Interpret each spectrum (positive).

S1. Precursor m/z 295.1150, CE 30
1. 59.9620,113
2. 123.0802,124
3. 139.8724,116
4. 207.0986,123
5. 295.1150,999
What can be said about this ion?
Ion formula C13H20NaO6+; adduct and structure open. This ion alone may not settle the call. Retention time: 5.4 min.
Peaks: 123.0802: C8H11O+ | 207.0986: C10H16NaO3+ loss of C3H4O3 | 295.1150: C13H20NaO6+ (precursor)

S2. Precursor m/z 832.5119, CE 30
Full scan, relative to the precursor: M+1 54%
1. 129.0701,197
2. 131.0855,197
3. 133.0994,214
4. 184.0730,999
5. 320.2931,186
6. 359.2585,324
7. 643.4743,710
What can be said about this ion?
Best ion formula, uncertain: C46H75NO10P+. Retention time: 5.6 min.
Peaks: 129.0701: C10H9+ | 131.0855: C10H11+ | 184.0730: C5H15NO4P+ | 359.2585: C23H35O3+

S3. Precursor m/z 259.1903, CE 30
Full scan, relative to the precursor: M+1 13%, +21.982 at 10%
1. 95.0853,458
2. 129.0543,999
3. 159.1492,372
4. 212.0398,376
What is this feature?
Ion formula C14H27O4+; adduct and structure open. Retention time: 5.7 min.
Candidates for C14H26O4 [M+H]+, with the chance of each: Diisobutyl adipate, CC(C)COC(=O)CCCCC(=O)OCC(C)C: 25% | dibutyladipate, CCCCOC(=O)CCCCC(=O)OCCCC: 4% | something else: 71%
Peaks: 95.0853: C7H11+ | 129.0543: C6H9O3+

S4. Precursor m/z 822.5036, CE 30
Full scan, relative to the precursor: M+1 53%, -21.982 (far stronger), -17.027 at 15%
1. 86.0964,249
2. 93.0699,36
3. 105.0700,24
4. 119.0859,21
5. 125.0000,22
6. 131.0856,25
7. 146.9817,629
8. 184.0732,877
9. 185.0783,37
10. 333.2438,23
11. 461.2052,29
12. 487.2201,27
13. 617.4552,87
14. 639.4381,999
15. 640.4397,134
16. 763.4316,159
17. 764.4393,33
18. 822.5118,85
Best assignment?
Likely formula C46H74NO8P ([M+Na]+, ion C46H74NNaO8P+). Likely class: Glycerophospholipids. Retention time: 6.0 min.
Peaks: 86.0964: C5H12N+ | 146.9817: C2H5NaO4P+ | 617.4552: C41H61O4+ | 763.4316: C43H65NaO8P+ loss of C3H9N | 822.5118: C46H74NNaO8P+ (precursor)

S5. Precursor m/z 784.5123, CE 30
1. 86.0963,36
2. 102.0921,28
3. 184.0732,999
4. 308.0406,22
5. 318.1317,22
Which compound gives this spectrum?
Ion formula C42H75NO10P+; adduct and structure open. Likely class: Glycerophospholipids. Retention time: 6.2 min.
Peaks: 184.0732: C5H15NO4P+

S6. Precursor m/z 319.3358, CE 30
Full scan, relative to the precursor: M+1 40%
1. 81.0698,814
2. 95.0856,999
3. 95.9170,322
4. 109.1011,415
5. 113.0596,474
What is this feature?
Ion formula C23H43+; adduct and structure open. Retention time: 6.3 min.
Peaks: 81.0698: C6H9+ | 95.0856: C7H11+ | 109.1011: C8H13+

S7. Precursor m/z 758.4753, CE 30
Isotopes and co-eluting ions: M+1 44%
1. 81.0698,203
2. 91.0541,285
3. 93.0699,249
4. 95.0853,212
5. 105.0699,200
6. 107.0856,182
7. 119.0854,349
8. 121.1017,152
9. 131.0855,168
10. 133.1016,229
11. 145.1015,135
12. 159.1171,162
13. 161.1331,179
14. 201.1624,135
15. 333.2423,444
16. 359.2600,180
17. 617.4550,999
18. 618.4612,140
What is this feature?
[M+H]+ of PE 38:9, C43H68NO8P (rule-based lipid annotation). Retention time: 6.5 min.
Peaks: 81.0698: C6H9+ | 91.0541: C7H7+ | 93.0699: C7H9+ | 95.0853: C7H11+ | 105.0699: C8H9+ | 107.0856: C8H11+ | 119.0854: C9H11+ | 121.1017: C9H13+ | 131.0855: C10H11+ | 133.1016: C10H13+ | 145.1015: C11H13+ | 159.1171: C12H15+ | 161.1331: C12H17+ | 333.2423: C21H33O3+ | 359.2600: C26H33N+• | 617.4550: C41H61O4+

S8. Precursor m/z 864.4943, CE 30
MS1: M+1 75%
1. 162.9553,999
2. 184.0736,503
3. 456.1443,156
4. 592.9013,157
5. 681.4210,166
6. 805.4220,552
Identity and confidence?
Lipid PC 40:10 (C48H76NO8P, [M+K]+); chains and positions are not fixed. This ion alone may not settle the call. Retention time: 6.5 min.
Peaks: 162.9553: C2H5KO4P+

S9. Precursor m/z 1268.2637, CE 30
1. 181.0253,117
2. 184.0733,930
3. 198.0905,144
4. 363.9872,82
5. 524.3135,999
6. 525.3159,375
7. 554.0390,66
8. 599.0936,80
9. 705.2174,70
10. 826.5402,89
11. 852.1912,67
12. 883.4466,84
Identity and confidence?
Not annotated. Retention time: 6.5 min.

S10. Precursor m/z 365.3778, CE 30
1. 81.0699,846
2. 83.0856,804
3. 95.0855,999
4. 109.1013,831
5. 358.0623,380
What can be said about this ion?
Best ion formula, uncertain: C25H49O+. Retention time: 6.7 min.
Peaks: 81.0699: C6H9+ | 83.0856: C6H11+ | 95.0855: C7H11+ | 109.1013: C8H13+

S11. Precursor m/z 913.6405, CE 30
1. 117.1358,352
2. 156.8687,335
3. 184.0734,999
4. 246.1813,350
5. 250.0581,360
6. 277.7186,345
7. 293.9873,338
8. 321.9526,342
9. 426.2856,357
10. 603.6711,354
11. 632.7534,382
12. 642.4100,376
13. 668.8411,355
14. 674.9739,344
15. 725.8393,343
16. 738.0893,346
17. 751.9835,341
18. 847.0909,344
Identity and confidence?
Unassigned. Retention time: 6.7 min.

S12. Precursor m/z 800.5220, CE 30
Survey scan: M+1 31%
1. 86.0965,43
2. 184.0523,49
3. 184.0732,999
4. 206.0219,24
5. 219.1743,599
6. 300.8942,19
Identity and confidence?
Lipid: PC 38:9 (C46H74NO8P, [M+H]+). Retention time: 6.7 min.
Peaks: 86.0965: C5H12N+ | 184.0732: C5H15NO4P+ | 219.1743: C15H23O+

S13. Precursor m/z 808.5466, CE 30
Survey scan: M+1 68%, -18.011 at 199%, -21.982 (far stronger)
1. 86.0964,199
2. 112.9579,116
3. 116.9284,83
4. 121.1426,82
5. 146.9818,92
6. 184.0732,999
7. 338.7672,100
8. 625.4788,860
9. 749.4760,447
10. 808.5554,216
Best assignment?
Ion formula C43H80NNaO9P+; adduct and structure open. Likely class: Glycerophospholipids. This ion alone may not settle the call. Retention time: 6.8 min.
Peaks: 86.0964: C5H12N+ | 146.9818: C2H5NaO4P+

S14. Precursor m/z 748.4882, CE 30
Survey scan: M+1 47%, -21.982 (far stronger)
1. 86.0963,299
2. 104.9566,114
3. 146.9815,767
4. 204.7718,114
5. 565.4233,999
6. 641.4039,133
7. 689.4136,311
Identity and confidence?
Lipid PC 32:4 (C40H72NO8P, [M+Na]+); chains and positions are not fixed. Retention time: 6.8 min.
Peaks: 86.0963: C5H12N+ | 146.9815: C2H5NaO4P+ | 641.4039: C34H60NO8P+• | 689.4136: C37H63NaO8P+ loss of C3H9N

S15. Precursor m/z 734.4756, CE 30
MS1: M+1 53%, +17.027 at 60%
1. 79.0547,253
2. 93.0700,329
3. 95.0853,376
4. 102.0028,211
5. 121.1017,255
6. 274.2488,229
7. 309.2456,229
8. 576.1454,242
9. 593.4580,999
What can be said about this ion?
PE 36:7, C41H68NO8P, [M+H]+; phosphatidylethanolamine by its class-specific fragments. Sum composition; the individual chains are not resolved. Retention time: 6.9 min.
Peaks: 79.0547: C6H7+ | 93.0700: C7H9+ | 95.0853: C7H11+ | 121.1017: C9H13+ | 309.2456: C22H31N+•

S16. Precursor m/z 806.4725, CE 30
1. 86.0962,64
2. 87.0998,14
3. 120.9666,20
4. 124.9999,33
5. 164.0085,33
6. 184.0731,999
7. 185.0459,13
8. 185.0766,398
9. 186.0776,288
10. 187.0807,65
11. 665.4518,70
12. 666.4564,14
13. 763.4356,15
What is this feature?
Ion formula C45H70NNaO8P+; adduct and structure open. Likely class: Glycerophospholipids. This ion alone may not settle the call. Retention time: 7.0 min.
Peaks: 86.0962: C5H12N+ | 665.4518: C43H62NaO4+

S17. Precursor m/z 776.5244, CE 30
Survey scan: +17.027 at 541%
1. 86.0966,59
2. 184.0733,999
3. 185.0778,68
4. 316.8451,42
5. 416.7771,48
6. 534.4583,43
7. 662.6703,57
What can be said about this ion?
Fragments are those of a phosphatidylcholine. Mass fits PC 36:7, C44H74NO8P, as [M+H]+. Retention time: 7.2 min.
Peaks: 86.0966: C5H12N+ | 184.0733: C5H15NO4P+

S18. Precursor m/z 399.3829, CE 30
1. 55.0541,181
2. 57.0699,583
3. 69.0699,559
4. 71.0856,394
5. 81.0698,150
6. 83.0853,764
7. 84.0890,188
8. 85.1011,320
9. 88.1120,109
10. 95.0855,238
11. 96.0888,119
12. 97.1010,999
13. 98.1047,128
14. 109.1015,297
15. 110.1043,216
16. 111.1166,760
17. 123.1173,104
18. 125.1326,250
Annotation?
Likely formula C25H50O3 ([M+H]+, ion C25H51O3+). Retention time: 7.4 min.
Peaks: 55.0541: C4H7+ | 57.0699: C4H9+ | 69.0699: C5H9+ | 71.0856: C5H11+ | 81.0698: C6H9+ | 83.0853: C6H11+ | 85.1011: C6H13+ | 95.0855: C7H11+ | 97.1010: C7H13+ | 109.1015: C8H13+ | 111.1166: C8H15+ | 123.1173: C9H15+ | 125.1326: C9H17+

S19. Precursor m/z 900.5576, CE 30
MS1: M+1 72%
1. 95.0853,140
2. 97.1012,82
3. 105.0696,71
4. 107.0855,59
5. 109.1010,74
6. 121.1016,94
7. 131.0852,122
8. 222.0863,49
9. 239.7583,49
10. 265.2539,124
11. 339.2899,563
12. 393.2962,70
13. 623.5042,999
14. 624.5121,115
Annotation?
Ion formula C47H83NO13P+; adduct and structure open. Likely class: Glycerophospholipids. Retention time: 7.4 min.
Peaks: 95.0853: C7H11+ | 97.1012: C7H13+ | 105.0696: C8H9+ | 107.0855: C8H11+ | 109.1010: C8H13+ | 121.1016: C9H13+ | 131.0852: C10H11+

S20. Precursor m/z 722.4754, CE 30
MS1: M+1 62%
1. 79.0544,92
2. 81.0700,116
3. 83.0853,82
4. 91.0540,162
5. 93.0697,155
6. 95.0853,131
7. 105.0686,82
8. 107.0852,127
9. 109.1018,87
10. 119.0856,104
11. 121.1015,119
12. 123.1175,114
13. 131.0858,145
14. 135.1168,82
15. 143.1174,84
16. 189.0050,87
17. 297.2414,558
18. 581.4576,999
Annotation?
PE 35:6, C40H68NO8P, [M+H]+; phosphatidylethanolamine by its class-specific fragments. Retention time: 7.5 min.
Peaks: 79.0544: C6H7+ | 81.0700: C6H9+ | 83.0853: C6H11+ | 91.0540: C7H7+ | 93.0697: C7H9+ | 95.0853: C7H11+ | 107.0852: C8H11+ | 109.1018: C8H13+ | 119.0856: C9H11+ | 121.1015: C9H13+ | 123.1175: C9H15+ | 131.0858: C10H11+ | 135.1168: C10H15+ | 297.2414: C18H33O3+

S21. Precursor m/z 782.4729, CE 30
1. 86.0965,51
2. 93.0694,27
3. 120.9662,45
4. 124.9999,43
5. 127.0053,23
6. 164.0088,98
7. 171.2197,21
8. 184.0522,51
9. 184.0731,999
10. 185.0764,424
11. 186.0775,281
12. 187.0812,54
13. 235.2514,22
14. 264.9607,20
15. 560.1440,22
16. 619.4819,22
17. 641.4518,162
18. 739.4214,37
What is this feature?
Ion formula C43H70NNaO8P+; adduct and structure open. Likely class: Glycerophospholipids. This ion alone may not settle the call. Retention time: 7.5 min.
Peaks: 86.0965: C5H12N+ | 164.0088: C2H8NNaO4P+ | 641.4518: C41H62NaO4+

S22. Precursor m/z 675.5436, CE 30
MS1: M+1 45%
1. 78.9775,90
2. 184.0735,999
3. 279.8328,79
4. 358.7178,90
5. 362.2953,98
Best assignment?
Level 3: SM 32:1;O2 | C37H75N2O6P | [M+H]+. Retention time: 7.6 min.
Peaks: 184.0735: C5H15NO4P+

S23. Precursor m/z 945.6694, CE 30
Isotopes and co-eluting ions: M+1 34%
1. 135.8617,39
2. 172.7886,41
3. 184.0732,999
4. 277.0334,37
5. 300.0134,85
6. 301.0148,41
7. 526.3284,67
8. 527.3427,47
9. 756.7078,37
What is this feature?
Unassigned. Retention time: 7.7 min.

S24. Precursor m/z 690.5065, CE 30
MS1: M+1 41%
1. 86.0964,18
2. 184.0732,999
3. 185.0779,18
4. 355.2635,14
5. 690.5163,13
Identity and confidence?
Ion formula C37H73NO8P+; adduct and structure open. Likely class: Glycerophospholipids. Retention time: 7.8 min.
Peaks: 184.0732: C5H15NO4P+

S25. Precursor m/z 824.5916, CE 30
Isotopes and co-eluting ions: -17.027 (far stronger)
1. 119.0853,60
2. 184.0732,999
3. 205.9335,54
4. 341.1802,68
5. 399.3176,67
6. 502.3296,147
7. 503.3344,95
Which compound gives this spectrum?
No confident match or formula. Retention time: 7.9 min.

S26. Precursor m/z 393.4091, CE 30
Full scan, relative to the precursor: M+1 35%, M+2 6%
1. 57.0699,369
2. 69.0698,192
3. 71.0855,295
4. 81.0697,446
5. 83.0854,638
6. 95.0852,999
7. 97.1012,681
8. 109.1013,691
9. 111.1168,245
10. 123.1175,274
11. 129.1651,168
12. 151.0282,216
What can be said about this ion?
Best ion formula, uncertain: C27H53O+. Retention time: 8.2 min.
Peaks: 57.0699: C4H9+ | 69.0698: C5H9+ | 71.0855: C5H11+ | 81.0697: C6H9+ | 83.0854: C6H11+ | 95.0852: C7H11+ | 97.1012: C7H13+ | 109.1013: C8H13+ | 111.1168: C8H15+ | 123.1175: C9H15+

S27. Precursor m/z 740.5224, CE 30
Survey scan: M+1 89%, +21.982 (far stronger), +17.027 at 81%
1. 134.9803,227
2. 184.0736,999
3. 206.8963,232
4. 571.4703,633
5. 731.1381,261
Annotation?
Ion formula C41H75NO8P+; adduct and structure open. Likely class: Glycerophospholipids. Retention time: 8.3 min.
Peaks: 184.0736: C5H15NO4P+ | 571.4703: C37H63O4+

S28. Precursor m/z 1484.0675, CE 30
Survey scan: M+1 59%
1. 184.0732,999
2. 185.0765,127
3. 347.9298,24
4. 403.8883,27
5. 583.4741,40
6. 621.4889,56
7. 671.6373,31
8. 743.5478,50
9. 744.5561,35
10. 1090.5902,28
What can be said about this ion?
Best ion formula, uncertain: C82H153N2O16P2+. Retention time: 8.6 min.
Peaks: 184.0732: C5H15NO4P+

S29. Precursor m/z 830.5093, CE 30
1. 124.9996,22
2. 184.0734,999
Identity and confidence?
Best ion formula, uncertain: C45H78KNO8P+. Retention time: 8.9 min.

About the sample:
Sample origin: Caenorhabditis elegans
Instrument: Thermo Orbitrap ID-X Tribrid
Genotype: wild type
Material: whole worms (day 1 adults)
Time: day 1 adult
Method: positive mode lipidomics, C18
Medium: NGM plates with OP50, 51 mM NaCl
Sample: sample source: C.Elegans tissue
Dataset: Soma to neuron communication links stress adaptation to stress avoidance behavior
